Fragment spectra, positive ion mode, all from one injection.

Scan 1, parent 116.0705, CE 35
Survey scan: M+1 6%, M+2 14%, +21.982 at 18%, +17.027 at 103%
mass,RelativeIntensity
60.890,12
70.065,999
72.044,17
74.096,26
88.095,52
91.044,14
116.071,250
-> Likely formula C5H9NO2 ([M+H]+, ion C5H10NO2+). Observed at 553 s.
Peak formulas, by exact mass: 70.065 C4H8N+ (loss of CH2O2) | 116.071 C5H10NO2+ (precursor)
Ranked candidates for C5H9NO2 [M+H]+: Proline, O=C(O)C1CCCN1: 47% | none of these: 53%

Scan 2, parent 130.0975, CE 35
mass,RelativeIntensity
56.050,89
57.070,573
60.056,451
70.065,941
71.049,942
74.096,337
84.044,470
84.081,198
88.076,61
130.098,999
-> Ion formula C5H12N3O+; adduct and structure open. May be an in-source fragment. Observed at 546 s.
Peak formulas, by exact mass: 56.050 C3H6N+ (loss of C2H6N2O) | 57.070 C4H9+ (loss of CH3N3O) | 70.065 C4H8N+ (loss of CH4N2O) | 71.049 C4H7O+ (loss of CH5N3) | 74.096 C4H12N+ (loss of CN2O) | 84.044 C4H6NO+ (loss of CH6N2) | 88.076 C4H10NO+ (loss of CH2N2) | 130.098 C5H12N3O+ (precursor)

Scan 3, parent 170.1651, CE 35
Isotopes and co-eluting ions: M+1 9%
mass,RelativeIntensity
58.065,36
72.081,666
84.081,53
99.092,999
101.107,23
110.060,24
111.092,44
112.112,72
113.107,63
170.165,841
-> Likely formula C9H19N3 ([M+H]+, ion C9H20N3+). Observed at 514 s.
Peak formulas, by exact mass: 72.081 C4H10N+ (loss of C5H10N2) | 84.081 C5H10N+ (loss of C4H10N2) | 99.092 C5H11N2+ (loss of C4H9N) | 111.092 C6H11N2+ (loss of C3H9N) | 112.112 C7H14N+ (loss of C2H6N2) | 113.107 C6H13N2+ (loss of C3H7N) | 170.165 C9H20N3+ (precursor)

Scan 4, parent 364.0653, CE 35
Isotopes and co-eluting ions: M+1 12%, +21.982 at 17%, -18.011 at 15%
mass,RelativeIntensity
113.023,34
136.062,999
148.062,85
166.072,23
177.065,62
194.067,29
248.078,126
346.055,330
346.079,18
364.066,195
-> Likely formula C10H14N5O8P ([M+H]+, ion C10H15N5O8P+). Observed at 513 s.
Peak formulas, by exact mass: 136.062 C5H6N5+ | 148.062 C6H6N5+ | 346.055 C10H13N5O7P+ (loss of H2O) | 364.066 C10H15N5O8P+ (precursor)
Ranked candidates for C10H14N5O8P [M+H]+: Fosdenopterin, Nc1nc2c(c(=O)[nH]1)NC1C(N2)OC2COP(=O)(O)OC2C1(O)O: 7% | Nc1ncnc2c1ncn2C1(O)OC(COP(=O)(O)O)C(O)C1O (in silico): 3% | none of these: 90%

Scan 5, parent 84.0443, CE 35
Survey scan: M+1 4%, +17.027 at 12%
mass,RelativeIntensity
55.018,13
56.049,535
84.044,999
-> Ion formula C4H6NO+; adduct and structure open. May be an in-source fragment. Observed at 523 s.
Peak formulas, by exact mass: 56.049 C3H6N+ (loss of CO) | 84.044 C4H6NO+ (precursor)

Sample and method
Species: Homo sapiens
Acquired on: Thermo Orbitrap Fusion Lumos Tribrid
Clinical group: leukemia
Material: pre-infusion CD19 CAR-T cells
Method: HILIC positive mode
Run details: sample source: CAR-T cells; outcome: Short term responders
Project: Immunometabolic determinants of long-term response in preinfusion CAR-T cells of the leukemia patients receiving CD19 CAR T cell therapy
